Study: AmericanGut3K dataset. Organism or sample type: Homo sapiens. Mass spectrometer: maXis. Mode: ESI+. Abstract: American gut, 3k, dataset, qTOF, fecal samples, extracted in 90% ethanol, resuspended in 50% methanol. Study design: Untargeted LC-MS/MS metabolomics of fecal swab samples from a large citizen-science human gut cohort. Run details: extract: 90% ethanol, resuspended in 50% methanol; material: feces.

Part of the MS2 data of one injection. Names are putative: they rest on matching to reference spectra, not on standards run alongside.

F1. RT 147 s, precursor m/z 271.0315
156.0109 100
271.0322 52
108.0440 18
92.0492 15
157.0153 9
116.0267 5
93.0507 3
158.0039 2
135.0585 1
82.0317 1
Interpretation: Putatively sulfamethizole (C9H10N4O2S2, [M+H]+): Cc1nnc(NS(=O)(=O)c2ccc(N)cc2)s1. Class: Benzenoids > Benzene and substituted derivatives.
Annotated peaks: m/z 271.0322 C9H11N4O2S2+ (precursor) | m/z 156.0109 C6H6NO2S+ (C3H5N3S lost) | m/z 116.0267 C3H6N3S+ (C6H5NO2S lost) | m/z 108.0440 C6H6NO+ (C3H5N3OS2 lost) | m/z 92.0492 C6H6N+ (C3H5N3O2S2 lost)

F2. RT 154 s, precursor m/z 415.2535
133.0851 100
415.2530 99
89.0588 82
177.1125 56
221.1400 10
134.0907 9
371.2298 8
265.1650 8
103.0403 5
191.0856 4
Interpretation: Formula C18H38O10, ion [M+H]+. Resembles Nonaethylene glycol (OCCOCCOCCOCCOCCOCCOCCOCCOCCO) but not peak for peak; possibly an isomer. Compound class: Organooxygen compounds.
Annotated peaks: m/z 415.2530 C18H39O10+ (precursor) | m/z 265.1650 C12H25O6+ (C6H14O4 lost) | m/z 177.1125 C8H17O4+ | m/z 133.0851 C6H13O3+ | m/z 89.0588 C4H9O2+

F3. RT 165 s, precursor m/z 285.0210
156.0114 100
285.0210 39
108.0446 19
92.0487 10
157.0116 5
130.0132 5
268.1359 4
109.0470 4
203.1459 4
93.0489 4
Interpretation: [M+H]+ of C10H9ClN4O2S. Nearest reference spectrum Sulfachloropyridazine, Nc1ccc(S(=O)(=O)Nc2ccc(Cl)nn2)cc1; the fit is partial, so an isomer is as likely. The isomer Sulfaclozine (Nc1ccc(S(=O)(=O)Nc2cncc(Cl)n2)cc1) fits about as well. Belongs to Benzenoids > Benzene and substituted derivatives.
Annotated peaks: m/z 285.0210 C10H10ClN4O2S+ (precursor) | m/z 156.0114 C6H6NO2S+ (C4H4ClN3 lost) | m/z 108.0446 C6H6NO+ (C4H4ClN3OS lost) | m/z 92.0487 C6H6N+ (C4H4ClN3O2S lost)

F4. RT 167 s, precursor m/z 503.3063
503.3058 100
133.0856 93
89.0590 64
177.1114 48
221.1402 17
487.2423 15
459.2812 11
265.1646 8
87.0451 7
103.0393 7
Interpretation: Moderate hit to undecaethylene glycol, OCCOCCOCCOCCOCCOCCOCCOCCOCCOCCOCCO; C22H46O12 as [M+H]+. The formula is firmer than the structure. (Organic oxygen compounds > Organooxygen compounds).
Annotated peaks: m/z 503.3058 C22H47O12+ (precursor) | m/z 459.2812 C20H43O11+ (C2H4O lost) | m/z 265.1646 C12H25O6+ | m/z 177.1114 C8H17O4+ | m/z 133.0856 C6H13O3+ | m/z 89.0590 C4H9O2+

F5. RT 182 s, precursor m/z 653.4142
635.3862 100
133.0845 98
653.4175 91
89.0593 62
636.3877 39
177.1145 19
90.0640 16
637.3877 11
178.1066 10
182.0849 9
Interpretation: Not annotated.

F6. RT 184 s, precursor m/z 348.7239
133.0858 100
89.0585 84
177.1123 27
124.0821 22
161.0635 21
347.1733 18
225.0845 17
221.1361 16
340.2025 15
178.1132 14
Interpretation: Unknown.

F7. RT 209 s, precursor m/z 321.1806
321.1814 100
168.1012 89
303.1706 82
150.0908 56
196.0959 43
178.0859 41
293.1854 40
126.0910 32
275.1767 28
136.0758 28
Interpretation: Ion formula C17H25N2O4+; adduct and structure open. Estimated probability 1.00.
Annotated peaks: m/z 321.1814 C17H25N2O4+ (precursor) | m/z 303.1706 C17H23N2O3+ (H2O lost) | m/z 293.1854 C16H25N2O3+ (CO lost) | m/z 196.0959 C10H14NO3+ (C7H11NO lost) | m/z 178.0859 C10H12NO2+ (C7H13NO2 lost) | m/z 168.1012 C9H14NO2+ (C8H11NO2 lost) | m/z 150.0908 C9H12NO+ (C8H13NO3 lost) | m/z 136.0758 C8H10NO+ (C9H15NO3 lost) | m/z 126.0910 C7H12NO+ (C10H13NO3 lost)

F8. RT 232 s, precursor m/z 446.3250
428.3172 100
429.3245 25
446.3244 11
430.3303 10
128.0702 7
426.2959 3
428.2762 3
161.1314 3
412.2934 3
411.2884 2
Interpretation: Ion formula C27H44NO4+; adduct and structure open. Likely class: Steroids and steroid derivatives. Estimated probability 1.00.
Annotated peaks: m/z 446.3244 C27H44NO4+ (precursor) | m/z 429.3245 C27H43NO3+• | m/z 428.3172 C27H42NO3+ (H2O lost) | m/z 128.0702 C6H10NO2+

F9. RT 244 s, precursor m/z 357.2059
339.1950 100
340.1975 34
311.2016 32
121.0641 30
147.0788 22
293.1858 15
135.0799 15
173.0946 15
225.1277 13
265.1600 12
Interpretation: Ion C22H29O4+, likely [M+H]+ of C22H28O4; structure open. Likely class: Steroids and steroid derivatives. Estimated probability 0.96.
Ranked candidates for C22H28O4 [M+H]+: CC(C(=O)O)C1CCC2C3CCC4=CC(=O)C=CC4(C)C3C(=O)CC12C: 0.08 | CC1CC2C3CCC4=CC(=O)C=CC4(C)C3CCC2(C)C1C(=O)C(=O)O: 0.05 | CC(C(=O)O)C1CCC2C3CCC4=CC(=O)C=CC4(C)C3CC(=O)C12C (in silico): 0.05 | CC1CC2C3CCC4=CC(=O)C=CC4(C)C34OC4CC2(C)C1C(=O)CO: 0.04 | none of these: 0.78
Annotated peaks: m/z 339.1950 C22H27O3+ (H2O lost) | m/z 311.2016 C21H27O2+ (CH2O2 lost) | m/z 225.1277 C16H17O+ (C6H12O3 lost) | m/z 173.0946 C12H13O+ (C10H16O3 lost) | m/z 135.0799 C9H11O+ | m/z 121.0641 C8H9O+

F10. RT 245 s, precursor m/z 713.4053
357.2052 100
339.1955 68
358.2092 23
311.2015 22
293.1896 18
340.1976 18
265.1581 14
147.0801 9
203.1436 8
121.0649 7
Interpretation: Ion formula C44H57O8+; adduct and structure open. Likely class: Steroids and steroid derivatives. Estimated probability 0.94.
Annotated peaks: m/z 357.2052 C22H29O4+ | m/z 339.1955 C22H27O3+ | m/z 311.2015 C21H27O2+ | m/z 293.1896 C21H25O+ | m/z 265.1581 C19H21O+ | m/z 203.1436 C14H19O+ | m/z 147.0801 C10H11O+ | m/z 121.0649 C8H9O+

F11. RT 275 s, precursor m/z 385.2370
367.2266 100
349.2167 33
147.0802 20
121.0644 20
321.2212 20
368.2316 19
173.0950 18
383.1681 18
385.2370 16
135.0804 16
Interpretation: Ion formula C24H33O4+; adduct and structure open. Estimated probability 1.00.
Annotated peaks: m/z 385.2370 C24H33O4+ (precursor) | m/z 367.2266 C24H31O3+ (H2O lost) | m/z 349.2167 C24H29O2+ (2 H2O lost) | m/z 321.2212 C23H29O+ (CH2O2 + H2O lost) | m/z 173.0950 C12H13O+ | m/z 147.0802 C10H11O+ | m/z 135.0804 C9H11O+ | m/z 121.0644 C8H9O+

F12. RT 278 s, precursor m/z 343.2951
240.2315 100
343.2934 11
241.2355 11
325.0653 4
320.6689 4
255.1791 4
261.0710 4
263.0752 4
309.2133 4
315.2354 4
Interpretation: Ion formula C19H39N2O3+; adduct and structure open. Likely class: Carboxylic acids and derivatives. Estimated probability 0.94.
Annotated peaks: m/z 343.2934 C19H39N2O3+ (precursor) | m/z 240.2315 C15H30NO+ (C4H9NO2 lost)

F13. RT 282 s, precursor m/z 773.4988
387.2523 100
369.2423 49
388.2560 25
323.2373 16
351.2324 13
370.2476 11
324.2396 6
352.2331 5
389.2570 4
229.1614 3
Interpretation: Ion formula C48H69O8+; adduct and structure open. Likely class: Steroids and steroid derivatives. Estimated probability 0.93.
Annotated peaks: m/z 387.2523 C24H35O4+ | m/z 369.2423 C24H33O3+ | m/z 351.2324 C24H31O2+ | m/z 323.2373 C23H31O+

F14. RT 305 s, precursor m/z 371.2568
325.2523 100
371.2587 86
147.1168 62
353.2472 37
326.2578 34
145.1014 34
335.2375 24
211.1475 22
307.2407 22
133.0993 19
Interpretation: Ion formula C24H35O3+; adduct and structure open. Likely class: Steroids and steroid derivatives. May be an in-source fragment. Estimated probability 1.00.
Annotated peaks: m/z 371.2587 C24H35O3+ (precursor) | m/z 353.2472 C24H33O2+ (H2O lost) | m/z 335.2375 C24H31O+ (2 H2O lost) | m/z 325.2523 C23H33O+ (CH2O2 lost) | m/z 307.2407 C23H31+ (CH2O2 + H2O lost) | m/z 211.1475 C16H19+ (C8H16O3 lost) | m/z 147.1168 C11H15+ | m/z 145.1014 C11H13+

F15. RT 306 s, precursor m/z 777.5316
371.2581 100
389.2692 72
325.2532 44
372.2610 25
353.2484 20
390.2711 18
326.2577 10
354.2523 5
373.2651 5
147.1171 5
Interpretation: Ion formula C48H73O8+; adduct and structure open. Likely class: Steroids and steroid derivatives. Estimated probability 1.00.
Annotated peaks: m/z 389.2692 C24H37O4+ | m/z 371.2581 C24H35O3+ | m/z 353.2484 C24H33O2+ | m/z 325.2532 C23H33O+ | m/z 147.1171 C11H15+

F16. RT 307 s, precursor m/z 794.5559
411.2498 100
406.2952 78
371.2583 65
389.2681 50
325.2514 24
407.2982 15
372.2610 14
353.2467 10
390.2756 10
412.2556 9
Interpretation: Ion formula C48H76NO8+; adduct and structure open. This ion alone may not settle the call. Estimated probability 0.92.
Annotated peaks: m/z 411.2498 C26H35O4+ | m/z 406.2952 C24H40NO4+ | m/z 389.2681 C24H37O4+ | m/z 371.2583 C24H35O3+ | m/z 353.2467 C24H33O2+ | m/z 325.2514 C23H33O+

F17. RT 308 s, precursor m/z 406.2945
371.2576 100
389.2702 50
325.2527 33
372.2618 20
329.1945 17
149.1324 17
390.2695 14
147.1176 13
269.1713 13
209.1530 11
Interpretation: Ion C24H40NO4+, likely [M+NH4]+ of C24H36O4; structure open. Likely class: Steroids and steroid derivatives. Estimated probability 0.98.
Ranked candidates for C24H36O4 [M+NH4]+: 3,12-Diketocholanic acid, CC(CCC(=O)O)C1CCC2C3CCC4CC(=O)CCC4(C)C3CC(=O)C12C: 0.40 | 3,7-Diketocholanic acid, CC(CCC(=O)O)C1CCC2C3C(=O)CC4CC(=O)CCC4(C)C3CCC12C: 0.03 | none of these: 0.57
Annotated peaks: m/z 389.2702 C24H37O4+ (NH3 lost) | m/z 371.2576 C24H35O3+ (H2O + NH3 lost) | m/z 325.2527 C23H33O+ (CH7NO3 lost) | m/z 209.1530 C13H21O2+ (C11H19NO2 lost) | m/z 149.1324 C11H17+

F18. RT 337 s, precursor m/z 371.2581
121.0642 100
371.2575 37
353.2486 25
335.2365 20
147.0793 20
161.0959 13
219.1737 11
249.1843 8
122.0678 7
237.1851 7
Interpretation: Ion formula C24H35O3+; adduct and structure open. Likely class: Steroids and steroid derivatives. Estimated probability 1.00.
Annotated peaks: m/z 371.2575 C24H35O3+ (precursor) | m/z 353.2486 C24H33O2+ (H2O lost) | m/z 335.2365 C24H31O+ (2 H2O lost) | m/z 249.1843 C16H25O2+ (C8H10O lost) | m/z 237.1851 C15H25O2+ (C9H10O lost) | m/z 219.1737 C15H23O+ (C9H12O2 lost) | m/z 161.0959 C11H13O+ | m/z 147.0793 C10H11O+ | m/z 121.0642 C8H9O+

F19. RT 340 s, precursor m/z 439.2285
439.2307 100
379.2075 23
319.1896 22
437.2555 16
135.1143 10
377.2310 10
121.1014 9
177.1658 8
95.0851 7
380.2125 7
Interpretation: Ion C21H36NaO8+, likely [M+Na]+ of C21H36O8; structure open. Likely class: Carboxylic acids and derivatives. Estimated probability 0.93.
Annotated peaks: m/z 439.2307 C21H36NaO8+ (precursor) | m/z 379.2075 C19H32NaO6+ (C2H4O2 lost) | m/z 377.2310 C20H34NaO5+ (CH2O3 lost) | m/z 319.1896 C19H27O4+ (C2H9NaO4 lost) | m/z 121.1014 C9H13+ | m/z 95.0851 C7H11+

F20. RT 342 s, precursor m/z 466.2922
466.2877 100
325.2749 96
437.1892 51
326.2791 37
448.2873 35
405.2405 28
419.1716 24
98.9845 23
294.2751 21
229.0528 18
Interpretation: Fragments are those of a lysophosphatidylethanolamine. Mass fits LPE 17:1, C22H44NO7P, as [M+H]+.
Annotated peaks: m/z 466.2877 C22H45NO7P+ (precursor) | m/z 405.2405 C20H38O6P+ (C2H7NO lost) | m/z 325.2749 C20H37O3+ (C2H8NO4P lost) | m/z 98.9845 H4O4P+

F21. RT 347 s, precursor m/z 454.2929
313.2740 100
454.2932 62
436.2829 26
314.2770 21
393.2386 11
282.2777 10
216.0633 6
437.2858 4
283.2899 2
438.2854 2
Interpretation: lysophosphatidylethanolamine; LPE 16:0; C21H44NO7P; [M+H]+.
Annotated peaks: m/z 454.2932 C21H45NO7P+ (precursor) | m/z 436.2829 C21H43NO6P+ (H2O lost) | m/z 393.2386 C19H38O6P+ (C2H7NO lost) | m/z 313.2740 C19H37O3+ (C2H8NO4P lost) | m/z 282.2777 C18H36NO+ (C3H9O6P lost) | m/z 216.0633 C5H15NO6P+

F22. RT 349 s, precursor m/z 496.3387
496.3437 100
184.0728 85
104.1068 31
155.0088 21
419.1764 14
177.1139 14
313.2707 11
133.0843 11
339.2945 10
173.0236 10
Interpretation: Lipid: LPC 16:0 (C24H50NO7P, [M+H]+). Branching and the place of the chain on the backbone are not determined.
Annotated peaks: m/z 496.3437 C24H51NO7P+ (precursor) | m/z 184.0728 C5H15NO4P+ | m/z 104.1068 C5H14NO+

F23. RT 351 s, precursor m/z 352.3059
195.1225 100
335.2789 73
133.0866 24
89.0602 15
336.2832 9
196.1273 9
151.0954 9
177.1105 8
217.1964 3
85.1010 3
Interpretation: Ion C18H42NO5+, likely [M+NH4]+ of C18H38O5; structure open. Likely class: Organooxygen compounds. Estimated probability 0.97.
Ranked candidates for C18H38O5 [M+NH4]+: 2-[2-[2-(2-decoxyethoxy)ethoxy]ethoxy]ethanol, CCCCCCCCCCOCCOCCOCCOCCO: 0.49 | 2-[2-[2-[2-(2-methylnonoxy)ethoxy]ethoxy]ethoxy]ethanol, CCCCCCCC(C)COCCOCCOCCOCCO: 0.06 | 2-[2-[2-[2-(8-methylnonoxy)ethoxy]ethoxy]ethoxy]ethanol, CC(C)CCCCCCCOCCOCCOCCOCCO: 0.06 | 2-[2-[2-[2-(2-propylheptoxy)ethoxy]ethoxy]ethoxy]ethanol, CCCCCC(CCC)COCCOCCOCCOCCO: 0.04 | none of these: 0.35
Annotated peaks: m/z 335.2789 C18H39O5+ (NH3 lost) | m/z 195.1225 C8H19O5+ (C10H23N lost) | m/z 151.0954 C6H15O4+

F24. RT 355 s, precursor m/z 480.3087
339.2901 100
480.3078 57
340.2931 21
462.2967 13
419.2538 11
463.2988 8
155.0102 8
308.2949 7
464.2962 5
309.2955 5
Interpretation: Level 3: LPE 18:1 | C23H46NO7P | [M+H]+.
Annotated peaks: m/z 480.3078 C23H47NO7P+ (precursor) | m/z 462.2967 C23H45NO6P+ (H2O lost) | m/z 419.2538 C21H40O6P+ (C2H7NO lost) | m/z 339.2901 C21H39O3+ (C2H8NO4P lost) | m/z 308.2949 C20H38NO+ (C3H9O6P lost) | m/z 155.0102 C3H8O5P+

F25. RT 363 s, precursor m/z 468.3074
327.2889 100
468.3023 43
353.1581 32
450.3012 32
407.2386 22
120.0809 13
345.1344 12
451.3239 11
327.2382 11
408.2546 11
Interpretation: Level 3: LPE 17:0 | C22H46NO7P | [M+H]+. Branching and the place of the chain on the backbone are not determined.
Annotated peaks: m/z 468.3023 C22H47NO7P+ (precursor) | m/z 327.2889 C20H39O3+ (C2H8NO4P lost) | m/z 120.0809 C8H10N+

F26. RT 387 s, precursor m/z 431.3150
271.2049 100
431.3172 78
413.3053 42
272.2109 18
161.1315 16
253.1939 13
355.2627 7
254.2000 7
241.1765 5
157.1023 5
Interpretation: Ion C27H43O4+, likely [M+H]+ of C27H42O4; structure open. Likely class: Steroids and steroid derivatives. Estimated probability 0.95.
Annotated peaks: m/z 431.3172 C27H43O4+ (precursor) | m/z 413.3053 C27H41O3+ (H2O lost) | m/z 355.2627 C24H35O2+ (C3H8O2 lost) | m/z 271.2049 C19H27O+ (C8H16O3 lost) | m/z 253.1939 C19H25+ (C8H18O4 lost) | m/z 161.1315 C12H17+

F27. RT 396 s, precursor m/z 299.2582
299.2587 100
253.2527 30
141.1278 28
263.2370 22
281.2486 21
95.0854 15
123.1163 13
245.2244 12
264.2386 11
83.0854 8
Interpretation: Ion formula C18H35O3+; adduct and structure open. Estimated probability 1.00.
Annotated peaks: m/z 299.2587 C18H35O3+ (precursor) | m/z 281.2486 C18H33O2+ (H2O lost) | m/z 263.2370 C18H31O+ (2 H2O lost) | m/z 253.2527 C17H33O+ (CH2O2 lost) | m/z 245.2244 C18H29+ (3 H2O lost) | m/z 141.1278 C9H17O+ (C9H18O2 lost) | m/z 123.1163 C9H15+ (C9H20O3 lost) | m/z 95.0854 C7H11+ | m/z 83.0854 C6H11+

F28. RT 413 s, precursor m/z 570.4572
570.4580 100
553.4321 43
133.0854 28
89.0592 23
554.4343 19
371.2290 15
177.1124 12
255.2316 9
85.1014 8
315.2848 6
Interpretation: Ion C29H64NO9+, likely [M+NH4]+ of C29H60O9; structure open. Likely class: Organooxygen compounds. Estimated probability 0.93.
Ranked candidates for C29H60O9 [M+NH4]+: CCCCCCCCCCCCCOCCOCCOCCOCCOCCOCCOCCOCCO: 0.33 | CC(C)CCCCCCCCCCOCCOCCOCCOCCOCCOCCOCCOCCO: 0.07 | none of these: 0.60
Annotated peaks: m/z 570.4580 C29H64NO9+ (precursor) | m/z 553.4321 C29H61O9+ (NH3 lost) | m/z 371.2290 C16H35O9+ (C13H29N lost) | m/z 255.2316 C16H31O2+ | m/z 177.1124 C8H17O4+ | m/z 133.0854 C6H13O3+ | m/z 89.0592 C4H9O2+ | m/z 85.1014 C6H13+

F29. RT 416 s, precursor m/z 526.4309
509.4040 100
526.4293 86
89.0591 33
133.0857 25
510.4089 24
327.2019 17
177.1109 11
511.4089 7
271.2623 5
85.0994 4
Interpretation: Ion C27H60NO8+, likely [M+NH4]+ of C27H56O8; structure open. Likely class: Organooxygen compounds. Estimated probability 0.91.
Ranked candidates for C27H56O8 [M+NH4]+: CCCCCCCCCCCCCOCCOCCOCCOCCOCCOCCOCCO: 0.23 | CC(C)CCCCCCCCCCOCCOCCOCCOCCOCCOCCOCCO: 0.16 | none of these: 0.61
Annotated peaks: m/z 526.4293 C27H60NO8+ (precursor) | m/z 509.4040 C27H57O8+ (NH3 lost) | m/z 327.2019 C14H31O8+ (C13H29N lost) | m/z 271.2623 C17H35O2+

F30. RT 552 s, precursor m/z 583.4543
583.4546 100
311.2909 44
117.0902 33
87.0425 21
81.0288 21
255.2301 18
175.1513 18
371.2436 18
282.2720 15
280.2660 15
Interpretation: Not annotated.

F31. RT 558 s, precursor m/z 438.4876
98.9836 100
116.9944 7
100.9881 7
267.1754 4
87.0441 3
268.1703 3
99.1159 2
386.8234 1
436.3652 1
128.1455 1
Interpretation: Unassigned.

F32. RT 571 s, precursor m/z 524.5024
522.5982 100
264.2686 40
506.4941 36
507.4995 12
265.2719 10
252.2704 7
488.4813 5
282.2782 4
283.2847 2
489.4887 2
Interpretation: Fragments are those of a ceramide. Mass fits Cer 18:1;O2/15:0, C33H65NO3, as [M+H]+.
Annotated peaks: m/z 506.4941 C33H64NO2+ (H2O lost) | m/z 488.4813 C33H62NO+ (2 H2O lost) | m/z 264.2686 C18H34N+

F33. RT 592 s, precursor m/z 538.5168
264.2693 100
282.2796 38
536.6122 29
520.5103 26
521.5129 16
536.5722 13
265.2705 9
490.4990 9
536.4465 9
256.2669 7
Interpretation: Level 3: Cer 18:1;O2/16:0 | C34H67NO3 | [M+H]+.
Annotated peaks: m/z 520.5103 C34H66NO2+ (H2O lost) | m/z 490.4990 C33H64NO+ (CH4O2 lost) | m/z 282.2796 C18H36NO+ | m/z 264.2693 C18H34N+
